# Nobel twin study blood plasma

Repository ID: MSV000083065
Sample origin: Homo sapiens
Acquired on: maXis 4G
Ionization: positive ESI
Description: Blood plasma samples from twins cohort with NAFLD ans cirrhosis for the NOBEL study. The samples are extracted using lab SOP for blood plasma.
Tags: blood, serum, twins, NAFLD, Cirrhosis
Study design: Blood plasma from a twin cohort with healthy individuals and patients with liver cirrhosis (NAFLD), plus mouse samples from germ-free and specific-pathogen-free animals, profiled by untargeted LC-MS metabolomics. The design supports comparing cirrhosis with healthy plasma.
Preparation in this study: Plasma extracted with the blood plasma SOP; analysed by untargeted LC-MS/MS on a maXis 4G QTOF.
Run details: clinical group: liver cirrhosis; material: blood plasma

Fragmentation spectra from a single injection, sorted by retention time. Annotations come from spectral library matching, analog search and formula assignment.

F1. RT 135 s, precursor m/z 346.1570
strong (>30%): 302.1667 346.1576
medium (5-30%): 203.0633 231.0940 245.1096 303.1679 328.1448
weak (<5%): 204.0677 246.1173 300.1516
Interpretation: C18H21FN3O3+; most likely C18H20FN3O3 as [M+H]+. No structure assigned. Likely class: Quinolines and derivatives.
Peak assignments: 203.0633 C11H8FN2O+ (C7H13NO2 lost) | 204.0677 C11H10NO3+ (C7H11FN2 lost) | 300.1516 C17H19FN3O+ (CH2O2 lost) | 302.1667 C17H21FN3O+ (CO2 lost) | 346.1576 C18H21FN3O3+ (precursor)
Structure candidates for C18H20FN3O3 [M+H]+, most likely first: CC1CN(c2cc3c(cc2F)c(=O)c(C(=O)O)cn3C2CC2)CCN1 (0.38) | CN1CCN(c2cc3c(cc2F)c(=O)c(C(=O)O)cn3C2CC2)CC1 (0.20) | something else (0.42)

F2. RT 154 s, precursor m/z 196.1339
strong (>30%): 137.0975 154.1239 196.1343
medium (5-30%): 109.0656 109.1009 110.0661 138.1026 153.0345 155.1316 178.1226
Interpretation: Composition C11H18NO2+; not identified further.
Peak assignments: 109.0656 C7H9O+ (C4H9NO lost) | 109.1009 C8H13+ (C3H5NO2 lost) | 137.0975 C9H13O+ (C2H5NO lost) | 154.1239 C9H16NO+ (C2H2O lost) | 178.1226 C11H16NO+ (H2O lost) | 196.1343 C11H18NO2+ (precursor)

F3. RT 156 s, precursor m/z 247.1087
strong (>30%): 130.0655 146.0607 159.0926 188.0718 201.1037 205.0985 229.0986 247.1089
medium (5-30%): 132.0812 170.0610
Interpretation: N-Acetyltryptophan, C13H14N2O3, [M+H]+, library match (level 2). SMILES CC(O)=NC(Cc1c[nH]c2ccccc12)C(=O)O Stereochemistry is not determined. Compound class: Carboxylic acids and derivatives.
Peak assignments: 130.0655 C9H8N+ indolylmethyl (quinolinium) | 132.0812 C9H10N+ (C4H5NO3 lost) | 146.0607 C9H8NO+ (C4H7NO2 lost) | 159.0926 C10H11N2+ tryptophan immonium | 170.0610 C11H8NO+ (C2H7NO2 lost) | 188.0718 C11H10NO2+ (C2H5NO lost) | 201.1037 C12H13N2O+ (CH2O2 lost) | 205.0985 C11H13N2O2+ (C2H2O lost) | 229.0986 C13H13N2O2+ (H2O lost) | 247.1089 C13H15N2O3+ (precursor)

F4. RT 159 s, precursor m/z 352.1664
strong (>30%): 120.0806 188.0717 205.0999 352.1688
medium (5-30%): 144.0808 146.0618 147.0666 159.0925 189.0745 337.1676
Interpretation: C20H22N3O3+; most likely C20H21N3O3 as [M+H]+. No structure assigned. Likely class: Carboxylic acids and derivatives.
Peak assignments: 120.0806 C8H10N+ | 144.0808 C10H10N+ | 159.0925 C10H11N2+ (C10H11NO3 lost) | 188.0717 C11H10NO2+ (C9H12N2O lost) | 352.1688 C20H22N3O3+ (precursor)
Structure candidates for C20H21N3O3 [M+H]+, most likely first: H-phe-trp-oh, NC(Cc1ccccc1)C(=O)NC(Cc1c[nH]c2ccccc12)C(=O)O (0.30) | 2-(2-anilinopropanoylamino)-3-(1H-indol-3-yl)propanoic acid, CC(Nc1ccccc1)C(=O)NC(Cc1c[nH]c2ccccc12)C(=O)O (0.14) | something else (0.56)

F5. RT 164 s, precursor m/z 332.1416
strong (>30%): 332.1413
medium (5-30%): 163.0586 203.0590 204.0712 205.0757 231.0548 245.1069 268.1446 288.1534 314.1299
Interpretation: C17H19FN3O3+; most likely C17H18FN3O3 as [M+H]+. No structure assigned. Likely class: Quinolines and derivatives.
Peak assignments: 203.0590 C11H9NO3+• | 204.0712 C11H9FN2O+• | 205.0757 C14H9N2+ (C3H10FNO3 lost) | 245.1069 C14H15NO3+• | 268.1446 C16H18N3O+ (CHFO2 lost) | 288.1534 C16H19FN3O+ (CO2 lost) | 314.1299 C17H17FN3O2+ (H2O lost) | 332.1413 C17H19FN3O3+ (precursor)

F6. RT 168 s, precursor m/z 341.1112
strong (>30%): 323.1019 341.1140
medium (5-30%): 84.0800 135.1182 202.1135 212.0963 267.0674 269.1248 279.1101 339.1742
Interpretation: C16H18N2NaO5+; most likely C16H18N2O5 as [M+Na]+. No structure assigned. This ion alone may not settle the call.
Peak assignments: 135.1182 C10H15+ | 212.0963 C13H12N2O+• | 267.0674 C16H11O4+ (H7N2NaO lost) | 279.1101 C15H16N2NaO2+ (CH2O3 lost) | 323.1019 C16H16N2NaO4+ (H2O lost) | 341.1140 C16H18N2NaO5+ (precursor)

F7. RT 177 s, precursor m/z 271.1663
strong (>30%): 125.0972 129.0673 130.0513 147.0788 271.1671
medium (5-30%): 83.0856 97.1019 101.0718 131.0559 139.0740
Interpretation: Composition C13H23N2O4+; not identified further. Likely class: Carboxylic acids and derivatives.
Peak assignments: 83.0856 C6H11+ (C7H12N2O4 lost) | 97.1019 C7H13+ (C6H10N2O4 lost) | 101.0718 C4H9N2O+ (C9H14O3 lost) | 125.0972 C8H13O+ (C5H10N2O3 lost) | 129.0673 C5H9N2O2+ (C8H14O2 lost) | 130.0513 C5H8NO3+ (C8H15NO lost) | 271.1671 C13H23N2O4+ (precursor)

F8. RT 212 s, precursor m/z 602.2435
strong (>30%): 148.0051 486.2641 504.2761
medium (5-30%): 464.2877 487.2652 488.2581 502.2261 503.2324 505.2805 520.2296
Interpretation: [M+Na]+ of C26H45NO9S2: taurodeoxycholic acid 3-sulfate, CC(CCC(=O)NCCS(=O)(=O)O)C1CCC2C3CCC4CC(OS(=O)(=O)O)CCC4(C)C3CC(O)C12C, or an isomer much like it. Likely class: Steroids and steroid derivatives.
Peak assignments: 148.0051 C2H7NNaO3S+ | 504.2761 C26H43NNaO5S+ (H2O4S lost)
Structure candidates for C26H45NO9S2 [M+Na]+, most likely first: taurodeoxycholic acid 3-sulfate, CC(CCC(=O)NCCS(=O)(=O)O)C1CCC2C3CCC4CC(OS(=O)(=O)O)CCC4(C)C3CC(O)C12C (0.34) | Taurochenodeoxycholic acid 3-sulfate, CC(CCC(=O)NCCS(=O)(=O)O)C1CCC2C3C(O)CC4CC(OS(=O)(=O)O)CCC4(C)C3CCC12C (0.08) | Taurochenodeoxycholic acid 7-sulfate, CC(CCC(=O)NCCS(=O)(=O)O)C1CCC2C3C(OS(=O)(=O)O)CC4CC(O)CCC4(C)C3CCC12C (0.05) | something else (0.53)

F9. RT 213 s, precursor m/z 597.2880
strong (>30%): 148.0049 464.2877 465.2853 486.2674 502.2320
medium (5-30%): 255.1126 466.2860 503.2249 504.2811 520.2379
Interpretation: [M+NH4]+ of C26H45NO9S2: taurodeoxycholic acid 3-sulfate, CC(CCC(=O)NCCS(=O)(=O)O)C1CCC2C3CCC4CC(OS(=O)(=O)O)CCC4(C)C3CC(O)C12C, or an isomer much like it. Likely class: Steroids and steroid derivatives. This ion alone may not settle the call.
Peak assignments: 466.2860 C22H44NO7S+ (C4H5NO2S lost) | 502.2320 C24H40NO6S2+ (C2H9NO3 lost) | 503.2249 C23H39N2O6S2+ (C3H10O3 lost) | 504.2811 C25H46NO5S2+ (CH3NO4 lost)

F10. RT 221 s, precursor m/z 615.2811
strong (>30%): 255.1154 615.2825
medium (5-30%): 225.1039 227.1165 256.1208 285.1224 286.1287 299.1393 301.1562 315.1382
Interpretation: C34H39N4O7+; most likely C34H38N4O7 as [M+H]+. No structure assigned.
Peak assignments: 225.1039 C14H13N2O+ | 227.1165 C11H17NO4+• | 255.1154 C15H15N2O2+ | 299.1393 C17H19N2O3+ | 301.1562 C17H21N2O3+ | 615.2825 C34H39N4O7+ (precursor)

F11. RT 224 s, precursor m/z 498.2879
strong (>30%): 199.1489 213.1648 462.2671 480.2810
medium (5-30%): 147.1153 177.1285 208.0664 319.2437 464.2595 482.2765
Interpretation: Composition C26H44NO6S+; not identified further. Likely class: Steroids and steroid derivatives.
Peak assignments: 177.1285 C12H17O+ | 199.1489 C15H19+ | 213.1648 C16H21+ | 319.2437 C24H31+ (C2H13NO6S lost) | 462.2671 C26H40NO4S+ (2 H2O lost) | 464.2595 C26H40O5S+• | 480.2810 C26H42NO5S+ (H2O lost)

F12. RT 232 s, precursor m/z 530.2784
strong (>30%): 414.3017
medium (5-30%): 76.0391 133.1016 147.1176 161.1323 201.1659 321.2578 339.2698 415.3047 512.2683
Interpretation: Composition C26H44NO8S+; not identified further. Likely class: Steroids and steroid derivatives.
Peak assignments: 76.0391 C2H6NO2+ | 133.1016 C10H13+ | 147.1176 C11H15+ | 161.1323 C12H17+ | 201.1659 C15H21+ | 321.2578 C24H33+ | 339.2698 C24H35O+ (C2H9NO7S lost) | 512.2683 C26H42NO7S+ (H2O lost)

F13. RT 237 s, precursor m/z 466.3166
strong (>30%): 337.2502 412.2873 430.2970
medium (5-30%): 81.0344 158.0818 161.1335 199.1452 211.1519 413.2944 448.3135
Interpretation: Composition C26H44NO6+; not identified further. Likely class: Steroids and steroid derivatives.
Peak assignments: 81.0344 C5H5O+ | 158.0818 C7H12NO3+ | 161.1335 C12H17+ | 412.2873 C26H38NO3+ (3 H2O lost) | 430.2970 C26H40NO4+ (2 H2O lost)

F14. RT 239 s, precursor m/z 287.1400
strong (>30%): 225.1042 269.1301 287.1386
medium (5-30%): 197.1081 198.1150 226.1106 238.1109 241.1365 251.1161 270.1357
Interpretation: Composition C16H19N2O3+; not identified further.
Peak assignments: 197.1081 C13H13N2+ (C3H6O3 lost) | 198.1150 C13H14N2+• | 225.1042 C14H13N2O+ (C2H6O2 lost) | 226.1106 C14H14N2O+• | 238.1109 C15H14N2O+• | 269.1301 C16H17N2O2+ (H2O lost) | 287.1386 C16H19N2O3+ (precursor)

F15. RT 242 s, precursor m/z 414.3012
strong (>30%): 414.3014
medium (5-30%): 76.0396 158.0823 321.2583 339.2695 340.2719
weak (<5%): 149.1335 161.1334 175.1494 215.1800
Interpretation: Composition C26H40NO3+; not identified further. Likely class: Steroids and steroid derivatives.
Peak assignments: 76.0396 C2H6NO2+ | 149.1335 C11H17+ | 158.0823 C7H12NO3+ | 161.1334 C12H17+ | 175.1494 C13H19+ | 215.1800 C16H23+ (C10H17NO3 lost) | 321.2583 C24H33+ (C2H7NO3 lost) | 339.2695 C24H35O+ (C2H5NO2 lost) | 414.3014 C26H40NO3+ (precursor)

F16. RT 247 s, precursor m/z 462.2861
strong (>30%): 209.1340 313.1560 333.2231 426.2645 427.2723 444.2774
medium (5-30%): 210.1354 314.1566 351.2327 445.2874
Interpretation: Composition C26H40NO6+; not identified further. Likely class: Steroids and steroid derivatives.
Peak assignments: 209.1340 C16H17+ | 333.2231 C24H29O+ (C2H11NO5 lost) | 351.2327 C24H31O2+ (C2H9NO4 lost) | 426.2645 C26H36NO4+ (2 H2O lost) | 427.2723 C26H37NO4+• | 444.2774 C26H38NO5+ (H2O lost)

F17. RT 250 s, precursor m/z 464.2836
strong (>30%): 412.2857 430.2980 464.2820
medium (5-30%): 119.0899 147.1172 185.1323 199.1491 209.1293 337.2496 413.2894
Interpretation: Composition C26H42NO4S+; not identified further.
Peak assignments: 119.0899 C6H15S+ | 147.1172 C11H15+ | 185.1323 C14H17+ | 199.1491 C15H19+ | 412.2857 C26H38NO3+ (H4OS lost) | 430.2980 C26H40NO4+ (H2S lost) | 464.2820 C26H42NO4S+ (precursor)

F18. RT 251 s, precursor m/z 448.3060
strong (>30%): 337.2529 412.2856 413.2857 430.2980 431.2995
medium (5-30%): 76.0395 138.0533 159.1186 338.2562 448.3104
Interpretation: [M+H-H2O]+ of C26H43NO6: glycocholic acid, CC(CCC(=O)NCC(=O)O)C1CCC2C3C(O)CC4CC(O)CCC4(C)C3CC(O)C12C, or an isomer much like it. Likely class: Steroids and steroid derivatives.
Peak assignments: 76.0395 C2H6NO2+ | 159.1186 C12H15+ | 337.2529 C24H33O+ (C2H9NO4 lost) | 412.2856 C26H38NO3+ (2 H2O lost) | 430.2980 C26H40NO4+ (H2O lost) | 448.3104 C26H42NO5+ (precursor)
Structure candidates, most likely first: glycocholic acid, CC(CCC(=O)NCC(=O)O)C1CCC2C3C(O)CC4CC(O)CCC4(C)C3CC(O)C12C as [M+H-H2O]+ (0.30) | 7-oxo-glycolithocholate, CC(CCC(=O)NCC(=O)O)C1CCC2C3C(=O)CC4CC(O)CCC4(C)C3CCC12C as [M+H]+ (0.07) | something else (0.63)

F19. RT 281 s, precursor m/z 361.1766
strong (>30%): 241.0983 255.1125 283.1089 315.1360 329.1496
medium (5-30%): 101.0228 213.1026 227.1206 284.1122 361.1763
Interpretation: C19H25N2O5+; most likely C19H24N2O5 as [M+H]+. No structure assigned.
Peak assignments: 101.0228 C4H5O3+ | 213.1026 C13H13N2O+ (C6H12O4 lost) | 241.0983 C14H13N2O2+ (C5H12O3 lost) | 255.1125 C15H15N2O2+ (C4H10O3 lost) | 283.1089 C16H15N2O3+ (C3H10O2 lost) | 315.1360 C17H19N2O4+ (C2H6O lost) | 329.1496 C18H21N2O4+ (CH4O lost) | 361.1763 C19H25N2O5+ (precursor)

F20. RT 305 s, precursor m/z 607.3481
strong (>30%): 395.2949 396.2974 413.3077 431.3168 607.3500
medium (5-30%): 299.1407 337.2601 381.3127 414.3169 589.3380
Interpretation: Composition C33H51O10+; not identified further. Likely class: Steroids and steroid derivatives.
Peak assignments: 337.2601 C17H37O6+ | 395.2949 C27H39O2+ | 413.3077 C27H41O3+ (C6H10O7 lost) | 414.3169 C27H42O3+• | 431.3168 C27H43O4+ (C6H8O6 lost) | 589.3380 C33H49O9+ (H2O lost) | 607.3500 C33H51O10+ (precursor)

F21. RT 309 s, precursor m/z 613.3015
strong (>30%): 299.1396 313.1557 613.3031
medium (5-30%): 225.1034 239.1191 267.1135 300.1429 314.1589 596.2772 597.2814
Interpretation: C35H41N4O6+; most likely C35H40N4O6 as [M+H]+. No structure assigned. Likely class: Tetrapyrroles and derivatives.
Peak assignments: 225.1034 C14H13N2O+ | 239.1191 C15H15N2O+ | 267.1135 C16H15N2O2+ | 299.1396 C17H19N2O3+ | 313.1557 C18H21N2O3+ | 596.2772 C35H38N3O6+ (NH3 lost) | 613.3031 C35H41N4O6+ (precursor)
Structure candidates for C35H40N4O6 [M+H]+, most likely first: C=CC1=C(C)C(=Cc2[nH]c(CC3N=C(C=C4NC(=O)C(C)=C4C=C)C(C)=C3CCC(=O)OC)c(CCC(=O)OC)c2C)NC1=O (in silico) (0.13) | something else (0.87)

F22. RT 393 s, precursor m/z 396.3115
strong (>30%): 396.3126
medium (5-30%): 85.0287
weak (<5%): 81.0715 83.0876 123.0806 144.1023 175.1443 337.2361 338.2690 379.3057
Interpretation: acylcarnitine; CAR 16:2; C23H41NO4; [M+H]+. The chain is known only by its carbons and double bonds.
Peak assignments: 85.0287 C4H5O2+ | 123.0806 C8H11O+ | 144.1023 C7H14NO2+ | 338.2690 C20H36NO3+ (C3H6O lost) | 396.3126 C23H42NO4+ (precursor)

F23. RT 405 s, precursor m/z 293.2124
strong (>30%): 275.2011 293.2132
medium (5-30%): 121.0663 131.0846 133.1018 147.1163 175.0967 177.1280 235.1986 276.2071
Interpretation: Composition C18H29O3+; not identified further.
Peak assignments: 121.0663 C8H9O+ (C10H20O2 lost) | 133.1018 C10H13+ (C8H16O3 lost) | 177.1280 C12H17O+ (C6H12O2 lost) | 275.2011 C18H27O2+ (H2O lost) | 293.2132 C18H29O3+ (precursor)

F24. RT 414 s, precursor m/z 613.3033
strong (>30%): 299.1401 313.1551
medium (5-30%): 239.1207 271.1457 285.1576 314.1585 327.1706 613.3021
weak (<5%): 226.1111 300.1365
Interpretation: C35H41N4O6+; most likely C35H40N4O6 as [M+H]+. No structure assigned. Likely class: Tetrapyrroles and derivatives.
Peak assignments: 271.1457 C16H19N2O2+ | 285.1576 C12H21N4O4+ | 299.1401 C17H19N2O3+ | 300.1365 C16H18N3O3+ | 313.1551 C18H21N2O3+ | 327.1706 C19H23N2O3+ | 613.3021 C35H41N4O6+ (precursor)
Structure candidates for C35H40N4O6 [M+H]+, most likely first: C=CC1=C(C)C(=Cc2[nH]c(Cc3[nH]c(C=C4NC(=O)C(C)=C4C=C)c(C)c3CCC(=O)OC)c(CCC(=O)OC)c2C)NC1=O (0.33) | C=C=c1c(C)c(O)[nH]c1=Cc1[nH]c(Cc2[nH]c(C=c3[nH]c(O)c(C)c3=C=C)c(C)c2CC(C)C(=O)O)c(CC(C)C(=O)O)c1C (0.10) | C=CC1=C(C)C(=O)NC1=Cc1[nH]c(Cc2[nH]c(C=C3NC(=O)C(C)=C3C=C)c(C)c2CCC(=O)OC)c(CCC(=O)OC)c1C (0.06) | C=CC1=C(C)C(=Cc2[nH]c(Cc3[nH]c(C=C4NC(=O)C(C=C)=C4C)c(C)c3CCC(=O)OC)c(CCC(=O)OC)c2C)NC1=O (0.05) | C=CC1=C(C)C(=Cc2[nH]c(Cc3[nH]c(C=C4NC(=O)C(C=C)=C4C)c(C)c3C(C)CC(=O)O)c(C(C)CC(=O)O)c2C)NC1=O (0.05) | something else (0.41)

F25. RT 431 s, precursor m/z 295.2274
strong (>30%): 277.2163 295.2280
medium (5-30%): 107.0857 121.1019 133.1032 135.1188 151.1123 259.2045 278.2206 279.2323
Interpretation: Composition C18H31O3+; not identified further.
Peak assignments: 107.0857 C8H11+ (C10H20O3 lost) | 121.1019 C9H13+ (C9H18O3 lost) | 151.1123 C10H15O+ (C8H16O2 lost) | 277.2163 C18H29O2+ (H2O lost) | 295.2280 C18H31O3+ (precursor)

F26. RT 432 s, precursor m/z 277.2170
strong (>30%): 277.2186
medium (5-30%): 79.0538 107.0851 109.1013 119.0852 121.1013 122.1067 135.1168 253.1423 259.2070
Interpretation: Composition C18H29O2+; not identified further. May be an in-source fragment of F25.
Peak assignments: 79.0538 C6H7+ (C12H22O2 lost) | 107.0851 C8H11+ (C10H18O2 lost) | 109.1013 C8H13+ (C10H16O2 lost) | 119.0852 C9H11+ (C9H18O2 lost) | 121.1013 C9H13+ (C9H16O2 lost) | 135.1168 C10H15+ (C8H14O2 lost) | 259.2070 C18H27O+ (H2O lost) | 277.2186 C18H29O2+ (precursor)

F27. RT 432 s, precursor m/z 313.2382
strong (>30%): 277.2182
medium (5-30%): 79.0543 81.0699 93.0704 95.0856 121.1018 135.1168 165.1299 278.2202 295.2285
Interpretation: Composition C18H33O4+; not identified further.
Peak assignments: 79.0543 C6H7+ | 81.0699 C6H9+ | 93.0704 C7H9+ | 95.0856 C7H11+ | 121.1018 C9H13+ (C9H20O4 lost) | 135.1168 C10H15+ (C8H18O4 lost) | 277.2182 C18H29O2+ (2 H2O lost) | 295.2285 C18H31O3+ (H2O lost)

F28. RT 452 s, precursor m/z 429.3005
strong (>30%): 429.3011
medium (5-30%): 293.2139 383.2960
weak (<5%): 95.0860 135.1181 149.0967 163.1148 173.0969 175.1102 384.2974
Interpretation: Composition C27H41O4+; not identified further.
Peak assignments: 95.0860 C7H11+ | 135.1181 C10H15+ | 149.0967 C10H13O+ | 173.0969 C12H13O+ | 293.2139 C18H29O3+ (C9H12O lost) | 383.2960 C26H39O2+ (CH2O2 lost) | 429.3011 C27H41O4+ (precursor)

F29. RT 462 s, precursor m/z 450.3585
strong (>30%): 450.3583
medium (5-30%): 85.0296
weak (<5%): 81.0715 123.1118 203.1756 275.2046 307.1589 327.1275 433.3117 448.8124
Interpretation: [M+H]+ of CAR 20:3, C27H47NO4 (rule-based lipid annotation).
Peak assignments: 85.0296 C4H5O2+ | 450.3583 C27H48NO4+ (precursor)

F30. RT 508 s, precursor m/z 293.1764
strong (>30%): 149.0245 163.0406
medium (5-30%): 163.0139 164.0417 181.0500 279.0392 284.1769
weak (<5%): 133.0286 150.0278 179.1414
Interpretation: C17H25O4+; most likely C17H24O4 as [M+H]+. No structure assigned. Likely class: Benzene and substituted derivatives.
Peak assignments: 133.0286 C8H5O2+ (C9H20O2 lost) | 149.0245 C8H5O3+ (C9H20O lost) | 163.0406 C9H7O3+ (C8H18O lost) | 181.0500 C9H9O4+ (C8H16 lost)

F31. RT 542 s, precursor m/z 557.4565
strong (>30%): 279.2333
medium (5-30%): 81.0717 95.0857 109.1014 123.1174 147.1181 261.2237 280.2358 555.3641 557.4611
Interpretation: Composition C36H61O4+; not identified further. Likely class: Fatty Acyls.
Peak assignments: 95.0857 C7H11+ | 109.1014 C8H13+ | 123.1174 C9H15+ | 147.1181 C11H15+ | 261.2237 C18H29O+ | 279.2333 C18H31O2+ | 557.4611 C36H61O4+ (precursor)

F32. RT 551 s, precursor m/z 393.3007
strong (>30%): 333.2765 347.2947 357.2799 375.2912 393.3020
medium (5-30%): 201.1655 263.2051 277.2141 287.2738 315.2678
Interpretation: Composition C24H41O4+; not identified further.
Peak assignments: 201.1655 C15H21+ (C9H20O4 lost) | 287.2738 C21H35+ (C3H6O4 lost) | 315.2678 C22H35O+ (C2H6O3 lost) | 347.2947 C23H39O2+ (CH2O2 lost) | 357.2799 C24H37O2+ (2 H2O lost) | 375.2912 C24H39O3+ (H2O lost) | 393.3020 C24H41O4+ (precursor)

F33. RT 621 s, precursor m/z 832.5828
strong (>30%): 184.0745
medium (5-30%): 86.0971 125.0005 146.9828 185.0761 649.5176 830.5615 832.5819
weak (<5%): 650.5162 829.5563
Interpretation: Composition C46H84NNaO8P+; not identified further. Likely class: Glycerophospholipids. This ion alone may not settle the call.
Peak assignments: 86.0971 C5H12N+ | 146.9828 C2H5NaO4P+ | 832.5819 C46H84NNaO8P+ (precursor)

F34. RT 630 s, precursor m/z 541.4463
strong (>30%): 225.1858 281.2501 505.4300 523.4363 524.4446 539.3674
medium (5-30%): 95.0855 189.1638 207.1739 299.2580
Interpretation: Ion formula probably C32H61O6+.
Peak assignments: 95.0855 C7H11+ | 189.1638 C14H21+ | 225.1858 C14H25O2+ | 281.2501 C18H33O2+ | 299.2580 C18H35O3+ | 505.4300 C32H57O4+ (2 H2O lost) | 523.4363 C32H59O5+ (H2O lost)

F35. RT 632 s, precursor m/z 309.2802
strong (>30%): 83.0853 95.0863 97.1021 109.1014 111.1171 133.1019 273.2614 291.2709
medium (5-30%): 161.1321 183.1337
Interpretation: Composition C20H37O2+; not identified further. Likely class: Fatty Acyls.
Peak assignments: 83.0853 C6H11+ | 95.0863 C7H11+ | 97.1021 C7H13+ | 109.1014 C8H13+ | 111.1171 C8H15+ (C12H22O2 lost) | 133.1019 C10H13+ (C10H24O2 lost) | 291.2709 C20H35O+ (H2O lost)

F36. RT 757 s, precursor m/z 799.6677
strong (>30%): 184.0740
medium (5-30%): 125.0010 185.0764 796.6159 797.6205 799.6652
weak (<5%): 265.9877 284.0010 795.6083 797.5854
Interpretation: Composition C46H92N2O6P+; not identified further.
Peak assignments: 125.0010 C2H6O4P+ | 184.0740 C5H15NO4P+ | 799.6652 C46H92N2O6P+ (precursor)
